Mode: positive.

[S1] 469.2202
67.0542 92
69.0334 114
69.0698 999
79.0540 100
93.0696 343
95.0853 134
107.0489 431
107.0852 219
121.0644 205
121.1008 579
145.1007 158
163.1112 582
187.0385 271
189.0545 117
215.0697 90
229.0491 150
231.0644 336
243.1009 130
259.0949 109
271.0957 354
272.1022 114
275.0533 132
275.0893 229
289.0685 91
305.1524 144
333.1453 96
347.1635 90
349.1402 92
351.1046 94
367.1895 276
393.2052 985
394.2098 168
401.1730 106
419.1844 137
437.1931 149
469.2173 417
The ion is C27H33O7+. Confidence 0.93. RT 370 s.
Fragment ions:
  469.2173 C27H33O7+ (precursor)
  437.1931 C26H29O6+ (loss of CH4O)
  419.1844 C26H27O5+ (loss of CH6O2)
  401.1730 C26H25O4+ (loss of CH8O3)
  393.2052 C25H29O4+ (loss of C2H4O3)
  367.1895 C23H27O4+ (loss of C4H6O3)
  347.1635 C23H23O3+ (loss of C4H10O4)
  305.1524 C21H21O2+ (loss of C6H12O5)
  275.0533 C14H11O6+ (loss of C13H22O)
  271.0957 C16H15O4+ (loss of C11H18O3)
  259.0949 C15H15O4+
  243.1009 C15H15O3+
  231.0644 C13H11O4+
  229.0491 C13H9O4+
  215.0697 C13H11O3+
  189.0545 C11H9O3+
  187.0385 C11H7O3+
  163.1112 C11H15O+
  145.1007 C11H13+
  121.1008 C9H13+
  121.0644 C8H9O+
  107.0852 C8H11+
  107.0489 C7H7O+
  95.0853 C7H11+
  93.0696 C7H9+
  79.0540 C6H7+
  69.0698 C5H9+
  69.0334 C4H5O+
  67.0542 C5H7+

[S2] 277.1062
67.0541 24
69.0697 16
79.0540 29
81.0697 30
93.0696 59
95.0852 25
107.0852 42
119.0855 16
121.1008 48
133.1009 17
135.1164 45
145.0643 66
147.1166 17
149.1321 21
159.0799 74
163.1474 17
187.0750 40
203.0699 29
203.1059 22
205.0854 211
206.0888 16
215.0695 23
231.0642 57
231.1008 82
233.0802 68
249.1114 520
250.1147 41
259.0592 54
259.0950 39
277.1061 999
Best ion formula, uncertain: C15H17O5+. May be an in-source fragment. Confidence 0.73. RT 375 s.
Fragment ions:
  277.1061 C15H17O5+ (precursor)
  259.0950 C15H15O4+ (loss of H2O)
  249.1114 C14H17O4+ (loss of CO)
  233.0802 C13H13O4+ (loss of C2H4O)
  231.1008 C14H15O3+ (loss of CH2O2)
  231.0642 C13H11O4+ (loss of C2H6O)
  215.0695 C13H11O3+ (loss of C2H6O2)
  205.0854 C12H13O3+ (loss of C3H4O2)
  203.1059 C13H15O2+ (loss of C2H2O3)
  203.0699 C12H11O3+ (loss of C3H6O2)
  187.0750 C12H11O2+ (loss of C3H6O3)
  159.0799 C11H11O+ (loss of C4H6O4)
  145.0643 C10H9O+ (loss of C5H8O4)
  121.1008 C9H13+ (loss of C6H4O5)
  107.0852 C8H11+ (loss of C7H6O5)
  95.0852 C7H11+ (loss of C8H6O5)
  93.0696 C7H9+ (loss of C8H8O5)
  81.0697 C6H9+ (loss of C9H8O5)
  79.0540 C6H7+ (loss of C9H10O5)
  67.0541 C5H7+

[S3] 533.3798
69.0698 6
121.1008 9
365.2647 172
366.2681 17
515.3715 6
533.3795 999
The ion is C30H54NaO6+. Confidence 0.93. RT 369 s.
Structure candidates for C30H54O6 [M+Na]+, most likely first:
  CC(C)CCCC(C)(O)C1CCC(C)(C2CCC(C3(C)CCC(C4(C)CCC(C(C)(C)O)O4)O3)O2)O1 (in silico) (0.10)
  ekeberin D4, CC(=CCCC=C(C)CCC(O)C1(C)CCC(C(C)(C)O)O1)CCC(O)C1(C)CCC(C(C)(C)O)O1 (0.05)
  CC(CCCC(C)(O)C1CCC(C2(C)CCC(C3(C)CCC(C(C)(C)O)O3)O2)O1)CCC1OC1(C)C (in silico) (0.03)
  other (0.82)
Fragment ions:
  533.3795 C30H54NaO6+ (precursor)
  365.2647 C20H38NaO4+ (loss of C10H16O2)
  121.1008 C9H13+

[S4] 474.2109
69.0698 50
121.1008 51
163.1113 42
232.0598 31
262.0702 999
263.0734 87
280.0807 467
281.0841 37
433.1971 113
Unknown. RT 369 s.

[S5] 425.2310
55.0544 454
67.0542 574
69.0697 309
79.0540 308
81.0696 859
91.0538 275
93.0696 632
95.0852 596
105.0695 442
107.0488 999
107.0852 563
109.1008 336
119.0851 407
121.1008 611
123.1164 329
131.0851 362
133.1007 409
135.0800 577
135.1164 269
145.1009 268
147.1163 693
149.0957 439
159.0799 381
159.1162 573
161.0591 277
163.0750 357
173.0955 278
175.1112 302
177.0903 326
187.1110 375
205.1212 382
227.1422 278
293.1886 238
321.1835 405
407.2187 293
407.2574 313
The ion is C26H33O5+. Confidence 0.94. RT 355 s.
Fragment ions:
  321.1835 C22H25O2+ (loss of C4H8O3)
  293.1886 C21H25O+ (loss of C5H8O4)
  227.1422 C16H19O+ (loss of C10H14O4)
  205.1212 C13H17O2+
  187.1110 C13H15O+
  177.0903 C11H13O2+
  175.1112 C12H15O+
  173.0955 C12H13O+
  163.0750 C10H11O2+
  161.0591 C10H9O2+
  159.1162 C12H15+
  159.0799 C11H11O+
  149.0957 C10H13O+
  147.1163 C11H15+
  145.1009 C11H13+
  135.1164 C10H15+
  135.0800 C9H11O+
  133.1007 C10H13+
  131.0851 C10H11+
  123.1164 C9H15+
  121.1008 C9H13+
  119.0851 C9H11+
  109.1008 C8H13+
  107.0852 C8H11+
  107.0488 C7H7O+
  105.0695 C8H9+
  95.0852 C7H11+
  93.0696 C7H9+
  91.0538 C7H7+
  81.0696 C6H9+
  79.0540 C6H7+
  69.0697 C5H9+
  67.0542 C5H7+
  55.0544 C4H7+

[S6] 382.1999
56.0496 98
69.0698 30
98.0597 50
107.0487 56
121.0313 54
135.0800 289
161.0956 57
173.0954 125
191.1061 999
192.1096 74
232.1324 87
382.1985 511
The ion is C23H28NO4+. Likely class: Benzene and substituted derivatives. Confidence 0.96. RT 376 s.
Fragment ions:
  382.1985 C23H28NO4+ (precursor)
  232.1324 C14H18NO2+ (loss of C9H10O2)
  191.1061 C12H15O2+ (loss of C11H13NO2)
  173.0954 C12H13O+
  161.0956 C11H13O+
  135.0800 C9H11O+
  107.0487 C7H7O+
  98.0597 C5H8NO+
  56.0496 C3H6N+

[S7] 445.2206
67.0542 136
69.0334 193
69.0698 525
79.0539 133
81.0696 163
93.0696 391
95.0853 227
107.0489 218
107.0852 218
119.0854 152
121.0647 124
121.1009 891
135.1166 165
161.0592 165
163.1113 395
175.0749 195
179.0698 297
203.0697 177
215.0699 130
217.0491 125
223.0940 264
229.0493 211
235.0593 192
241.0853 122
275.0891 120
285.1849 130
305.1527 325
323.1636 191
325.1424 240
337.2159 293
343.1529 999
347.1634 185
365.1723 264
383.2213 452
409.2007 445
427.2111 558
The ion is C25H33O7+. Confidence 0.99. RT 373 s.
Fragment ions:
  427.2111 C25H31O6+ (loss of H2O)
  409.2007 C25H29O5+ (loss of 2 H2O)
  383.2213 C24H31O4+ (loss of CH2O3)
  347.1634 C23H23O3+ (loss of C2H10O4)
  343.1529 C20H23O5+ (loss of C5H10O2)
  337.2159 C23H29O2+ (loss of C2H4O5)
  325.1424 C20H21O4+ (loss of C5H12O3)
  323.1636 C21H23O3+ (loss of C4H10O4)
  285.1849 C19H25O2+ (loss of C6H8O5)
  241.0853 C15H13O3+
  235.0593 C12H11O5+
  229.0493 C13H9O4+
  217.0491 C12H9O4+
  215.0699 C13H11O3+
  203.0697 C12H11O3+
  179.0698 C10H11O3+
  175.0749 C11H11O2+
  163.1113 C11H15O+
  161.0592 C10H9O2+
  135.1166 C10H15+
  121.1009 C9H13+
  121.0647 C8H9O+
  119.0854 C9H11+
  107.0852 C8H11+
  107.0489 C7H7O+
  95.0853 C7H11+
  93.0696 C7H9+
  81.0696 C6H9+
  79.0539 C6H7+
  69.0698 C5H9+
  69.0334 C4H5O+
  67.0542 C5H7+

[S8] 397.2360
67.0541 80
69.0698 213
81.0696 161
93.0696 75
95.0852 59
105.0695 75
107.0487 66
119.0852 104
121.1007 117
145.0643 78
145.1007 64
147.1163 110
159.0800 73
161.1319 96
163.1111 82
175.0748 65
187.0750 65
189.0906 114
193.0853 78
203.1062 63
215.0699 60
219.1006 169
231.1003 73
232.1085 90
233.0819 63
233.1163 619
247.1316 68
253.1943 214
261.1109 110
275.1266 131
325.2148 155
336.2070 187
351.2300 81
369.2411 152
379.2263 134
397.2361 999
The ion is C25H33O4+. Confidence 0.98. RT 377 s.
Fragment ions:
  397.2361 C25H33O4+ (precursor)
  379.2263 C25H31O3+ (loss of H2O)
  369.2411 C24H33O3+ (loss of CO)
  351.2300 C24H31O2+ (loss of CH2O2)
  336.2070 C23H28O2+•
  325.2148 C22H29O2+ (loss of C3H4O2)
  275.1266 C16H19O4+ (loss of C9H14)
  261.1109 C15H17O4+ (loss of C10H16)
  253.1943 C19H25+ (loss of C6H8O4)
  247.1316 C15H19O3+ (loss of C10H14O)
  233.1163 C14H17O3+ (loss of C11H16O)
  232.1085 C14H16O3+•
  231.1003 C14H15O3+ (loss of C11H18O)
  219.1006 C13H15O3+ (loss of C12H18O)
  215.0699 C13H11O3+ (loss of C12H22O)
  203.1062 C13H15O2+ (loss of C12H18O2)
  193.0853 C11H13O3+
  189.0906 C12H13O2+
  187.0750 C12H11O2+
  175.0748 C11H11O2+
  163.1111 C11H15O+
  161.1319 C12H17+
  159.0800 C11H11O+
  147.1163 C11H15+
  145.1007 C11H13+
  145.0643 C10H9O+
  121.1007 C9H13+
  119.0852 C9H11+
  107.0487 C7H7O+
  105.0695 C8H9+
  95.0852 C7H11+
  93.0696 C7H9+
  81.0696 C6H9+
  69.0698 C5H9+
  67.0541 C5H7+

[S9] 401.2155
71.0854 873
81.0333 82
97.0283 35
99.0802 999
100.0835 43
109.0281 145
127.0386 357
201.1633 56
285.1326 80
Ion C20H33O8+, likely [M+H]+ of C20H32O8; structure open. Confidence 0.73. RT 374 s.
Fragment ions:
  285.1326 C14H21O6+ (loss of C6H12O2)
  201.1633 C15H21+
  127.0386 C6H7O3+
  109.0281 C6H5O2+
  99.0802 C6H11O+
  81.0333 C5H5O+
  71.0854 C5H11+

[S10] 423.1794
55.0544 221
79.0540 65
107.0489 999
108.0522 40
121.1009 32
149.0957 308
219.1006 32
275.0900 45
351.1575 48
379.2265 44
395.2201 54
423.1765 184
The ion is C25H27O6+. Confidence 0.99. RT 368 s.
Fragment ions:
  423.1765 C25H27O6+ (precursor)
  351.1575 C22H23O4+ (loss of C3H4O2)
  275.0900 C15H15O5+ (loss of C10H12O)
  149.0957 C10H13O+
  107.0489 C7H7O+
  79.0540 C6H7+
  55.0544 C4H7+

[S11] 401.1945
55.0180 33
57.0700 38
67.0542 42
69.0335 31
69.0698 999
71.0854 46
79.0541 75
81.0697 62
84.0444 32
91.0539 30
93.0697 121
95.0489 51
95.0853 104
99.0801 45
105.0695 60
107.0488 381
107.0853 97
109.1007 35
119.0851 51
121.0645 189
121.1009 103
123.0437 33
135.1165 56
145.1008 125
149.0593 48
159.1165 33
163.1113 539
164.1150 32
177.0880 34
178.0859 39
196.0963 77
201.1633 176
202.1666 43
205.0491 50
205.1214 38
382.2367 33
Ion C23H29O6+, likely [M+H]+ of C23H28O6; structure open. Confidence 0.94. RT 354 s.
Fragment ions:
  205.0491 C11H9O4+ (loss of C12H20O2)
  201.1633 C15H21+
  163.1113 C11H15O+
  149.0593 C9H9O2+
  145.1008 C11H13+
  135.1165 C10H15+
  121.1009 C9H13+
  121.0645 C8H9O+
  119.0851 C9H11+
  107.0853 C8H11+
  107.0488 C7H7O+
  105.0695 C8H9+
  99.0801 C6H11O+
  95.0853 C7H11+
  95.0489 C6H7O+
  93.0697 C7H9+
  81.0697 C6H9+
  79.0541 C6H7+
  71.0854 C5H11+
  69.0698 C5H9+
  67.0542 C5H7+

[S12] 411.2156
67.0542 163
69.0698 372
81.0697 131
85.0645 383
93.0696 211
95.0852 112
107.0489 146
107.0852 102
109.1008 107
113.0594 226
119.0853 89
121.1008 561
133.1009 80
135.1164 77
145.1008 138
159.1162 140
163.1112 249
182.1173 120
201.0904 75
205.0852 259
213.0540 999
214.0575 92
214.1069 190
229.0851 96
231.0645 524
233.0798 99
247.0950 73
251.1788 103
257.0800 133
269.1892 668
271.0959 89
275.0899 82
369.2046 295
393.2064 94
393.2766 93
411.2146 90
Best ion formula, uncertain: C25H31O5+. Confidence 0.60. RT 368 s.
Fragment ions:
  411.2146 C25H31O5+ (precursor)
  393.2064 C25H29O4+ (loss of H2O)
  369.2046 C23H29O4+ (loss of C2H2O)
  275.0899 C15H15O5+ (loss of C10H16)
  271.0959 C16H15O4+ (loss of C9H16O)
  269.1892 C19H25O+ (loss of C6H6O4)
  257.0800 C15H13O4+ (loss of C10H18O)
  251.1788 C19H23+ (loss of C6H8O5)
  247.0950 C14H15O4+ (loss of C11H16O)
  233.0798 C13H13O4+ (loss of C12H18O)
  231.0645 C13H11O4+ (loss of C12H20O)
  229.0851 C14H13O3+ (loss of C11H18O2)
  213.0540 C13H9O3+ (loss of C12H22O2)
  205.0852 C12H13O3+
  201.0904 C13H13O2+
  163.1112 C11H15O+
  159.1162 C12H15+
  145.1008 C11H13+
  135.1164 C10H15+
  133.1009 C10H13+
  121.1008 C9H13+
  119.0853 C9H11+
  113.0594 C6H9O2+
  109.1008 C8H13+
  107.0852 C8H11+
  107.0489 C7H7O+
  95.0852 C7H11+
  93.0696 C7H9+
  85.0645 C5H9O+
  81.0697 C6H9+
  69.0698 C5H9+
  67.0542 C5H7+

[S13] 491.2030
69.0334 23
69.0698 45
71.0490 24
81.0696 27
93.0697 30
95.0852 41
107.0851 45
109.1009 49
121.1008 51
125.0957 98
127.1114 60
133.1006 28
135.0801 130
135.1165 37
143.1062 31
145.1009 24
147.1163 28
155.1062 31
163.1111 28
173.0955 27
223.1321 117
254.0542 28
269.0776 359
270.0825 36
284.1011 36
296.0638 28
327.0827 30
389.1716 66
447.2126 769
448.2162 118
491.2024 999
Ion C27H32NaO7+, likely [M+Na]+ of C27H32O7; structure open. Confidence 0.98. RT 374 s.
Fragment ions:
  491.2024 C27H32NaO7+ (precursor)
  447.2126 C26H32NaO5+ (loss of CO2)
  389.1716 C23H26NaO4+ (loss of C4H6O3)
  269.0776 C14H14NaO4+
  223.1321 C13H19O3+
  155.1062 C9H15O2+
  143.1062 C8H15O2+
  135.1165 C10H15+
  135.0801 C9H11O+
  127.1114 C8H15O+
  125.0957 C8H13O+
  121.1008 C9H13+
  109.1009 C8H13+
  107.0851 C8H11+
  95.0852 C7H11+
  69.0698 C5H9+

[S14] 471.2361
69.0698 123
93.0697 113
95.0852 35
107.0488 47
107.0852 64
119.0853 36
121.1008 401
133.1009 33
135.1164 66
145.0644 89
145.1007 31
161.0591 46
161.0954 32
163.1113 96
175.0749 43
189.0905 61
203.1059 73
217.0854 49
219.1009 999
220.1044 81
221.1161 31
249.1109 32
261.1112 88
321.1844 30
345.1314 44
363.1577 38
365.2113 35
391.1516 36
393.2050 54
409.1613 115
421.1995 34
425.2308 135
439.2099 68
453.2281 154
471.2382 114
The ion is C27H35O7+. Confidence 1.00. RT 351 s.
Fragment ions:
  471.2382 C27H35O7+ (precursor)
  439.2099 C26H31O6+ (loss of CH4O)
  425.2308 C26H33O5+ (loss of CH2O2)
  393.2050 C25H29O4+ (loss of C2H6O3)
  345.1314 C19H21O6+ (loss of C8H14O)
  261.1112 C15H17O4+
  219.1009 C13H15O3+
  217.0854 C13H13O3+
  203.1059 C13H15O2+
  189.0905 C12H13O2+
  175.0749 C11H11O2+
  163.1113 C11H15O+
  161.0591 C10H9O2+
  145.0644 C10H9O+
  135.1164 C10H15+
  121.1008 C9H13+
  107.0852 C8H11+
  107.0488 C7H7O+
  93.0697 C7H9+
  69.0698 C5H9+

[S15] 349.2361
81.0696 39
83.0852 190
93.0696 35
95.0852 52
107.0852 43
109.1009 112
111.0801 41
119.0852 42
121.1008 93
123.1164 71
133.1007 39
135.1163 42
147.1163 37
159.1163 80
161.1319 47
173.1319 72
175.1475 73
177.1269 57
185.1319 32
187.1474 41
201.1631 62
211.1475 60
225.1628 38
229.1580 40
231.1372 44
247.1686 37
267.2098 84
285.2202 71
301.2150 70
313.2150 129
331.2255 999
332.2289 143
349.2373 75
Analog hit: aphidicolin | CC1(CO)C(O)CCC2(C)C1CCC1CC3CC12CCC3(O)CO | [M+H-H2O]+ | delta +27.9949 | +CO. That gives C21H33O4+. The link is tentative. RT 375 s.
Fragment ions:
  349.2373 C21H33O4+ (precursor)
  331.2255 C21H31O3+ (loss of H2O)
  313.2150 C21H29O2+ (loss of 2 H2O)
  301.2150 C20H29O2+ (loss of CH4O2)
  285.2202 C20H29O+ (loss of CH2O2 + H2O)
  267.2098 C20H27+ (loss of CH6O4)
  231.1372 C15H19O2+ (loss of C6H14O2)
  229.1580 C16H21O+ (loss of C5H12O3)
  201.1631 C15H21+ (loss of C6H12O4)
  187.1474 C14H19+ (loss of C7H14O4)
  185.1319 C14H17+ (loss of C7H16O4)
  177.1269 C12H17O+ (loss of C9H16O3)
  175.1475 C13H19+ (loss of C8H14O4)
  173.1319 C13H17+ (loss of C8H16O4)
  161.1319 C12H17+ (loss of C9H16O4)
  159.1163 C12H15+ (loss of C9H18O4)
  147.1163 C11H15+
  135.1163 C10H15+
  133.1007 C10H13+
  123.1164 C9H15+
  121.1008 C9H13+
  119.0852 C9H11+
  109.1009 C8H13+
  107.0852 C8H11+
  95.0852 C7H11+
  93.0696 C7H9+
  81.0696 C6H9+

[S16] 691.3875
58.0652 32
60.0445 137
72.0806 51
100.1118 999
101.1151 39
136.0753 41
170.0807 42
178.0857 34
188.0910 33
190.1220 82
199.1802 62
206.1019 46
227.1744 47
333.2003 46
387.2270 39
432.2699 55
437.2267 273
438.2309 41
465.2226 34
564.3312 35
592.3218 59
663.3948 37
Ion C35H55N4O10+, likely [M+H]+ of C35H54N4O10; structure open. Confidence 0.98. RT 358 s.
Fragment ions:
  592.3218 C30H46N3O9+ (loss of C5H9NO)
  437.2267 C22H33N2O7+
  432.2699 C20H38N3O7+
  333.2003 C15H29N2O6+
  227.1744 C12H23N2O2+
  206.1019 C8H16NO5+
  199.1802 C11H23N2O+
  190.1220 C12H16NO+
  170.0807 C8H12NO3+
  136.0753 C8H10NO+
  100.1118 C6H14N+
  72.0806 C4H10N+
  60.0445 C2H6NO+

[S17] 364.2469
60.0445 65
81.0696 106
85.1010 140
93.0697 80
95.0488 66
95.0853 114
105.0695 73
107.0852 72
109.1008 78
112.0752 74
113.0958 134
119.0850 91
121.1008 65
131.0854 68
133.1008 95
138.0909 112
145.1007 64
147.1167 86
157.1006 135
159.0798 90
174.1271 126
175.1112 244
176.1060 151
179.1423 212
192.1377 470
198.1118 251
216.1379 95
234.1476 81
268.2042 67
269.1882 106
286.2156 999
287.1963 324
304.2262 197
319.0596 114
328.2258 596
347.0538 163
The ion is C21H34NO4+. Confidence 0.98. RT 357 s.
Fragment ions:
  328.2258 C21H30NO2+ (loss of 2 H2O)
  304.2262 C19H30NO2+ (loss of C2H4O2)
  286.2156 C19H28NO+ (loss of C2H6O3)
  269.1882 C19H25O+ (loss of C2H9NO3)
  268.2042 C19H26N+ (loss of C2H8O4)
  234.1476 C14H20NO2+ (loss of C7H14O2)
  216.1379 C14H18NO+ (loss of C7H16O3)
  198.1118 C10H16NO3+ (loss of C11H18O)
  192.1377 C12H18NO+ (loss of C9H16O3)
  179.1423 C12H19O+ (loss of C9H15NO3)
  176.1060 C11H14NO+ (loss of C10H20O3)
  175.1112 C12H15O+ (loss of C9H19NO3)
  174.1271 C12H16N+ (loss of C9H18O4)
  159.0798 C11H11O+
  157.1006 C12H13+
  147.1167 C11H15+
  145.1007 C11H13+
  138.0909 C8H12NO+
  133.1008 C10H13+
  131.0854 C10H11+
  121.1008 C9H13+
  119.0850 C9H11+
  113.0958 C7H13O+
  112.0752 C6H10NO+
  109.1008 C8H13+
  107.0852 C8H11+
  105.0695 C8H9+
  95.0853 C7H11+
  95.0488 C6H7O+
  93.0697 C7H9+
  85.1010 C6H13+
  81.0696 C6H9+
  60.0445 C2H6NO+

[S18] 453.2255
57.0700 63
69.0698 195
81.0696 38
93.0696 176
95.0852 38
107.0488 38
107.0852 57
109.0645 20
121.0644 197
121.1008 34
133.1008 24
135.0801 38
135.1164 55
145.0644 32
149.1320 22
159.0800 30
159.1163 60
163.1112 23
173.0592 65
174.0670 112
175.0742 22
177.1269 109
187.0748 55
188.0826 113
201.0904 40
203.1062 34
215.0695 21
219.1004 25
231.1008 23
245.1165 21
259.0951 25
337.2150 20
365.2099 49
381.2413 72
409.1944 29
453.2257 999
Best ion formula, uncertain: C27H33O6+. Confidence 0.82. RT 371 s.
Fragment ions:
  453.2257 C27H33O6+ (precursor)
  381.2413 C25H33O3+ (loss of C2O3)
  365.2099 C24H29O3+ (loss of C3H4O3)
  337.2150 C23H29O2+ (loss of C4H4O4)
  259.0951 C15H15O4+ (loss of C12H18O2)
  245.1165 C15H17O3+
  231.1008 C14H15O3+
  219.1004 C13H15O3+
  215.0695 C13H11O3+
  203.1062 C13H15O2+
  201.0904 C13H13O2+
  188.0826 C12H12O2+•
  187.0748 C12H11O2+
  177.1269 C12H17O+
  175.0742 C11H11O2+
  174.0670 C11H10O2+•
  173.0592 C11H9O2+
  163.1112 C11H15O+
  159.1163 C12H15+
  159.0800 C11H11O+
  149.1320 C11H17+
  145.0644 C10H9O+
  135.1164 C10H15+
  135.0801 C9H11O+
  133.1008 C10H13+
  121.1008 C9H13+
  121.0644 C8H9O+
  109.0645 C7H9O+
  107.0852 C8H11+
  107.0488 C7H7O+
  95.0852 C7H11+
  93.0696 C7H9+
  81.0696 C6H9+
  69.0698 C5H9+
  57.0700 C4H9+

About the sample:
Organism or sample type: Alternaria
Acquired on: Q Exactive
Material: fungal culture extract
Time: 3 weeks
Extract: ethyl acetate
Method: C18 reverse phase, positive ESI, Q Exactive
Study: Chemical and Genetic Fungal Diversity
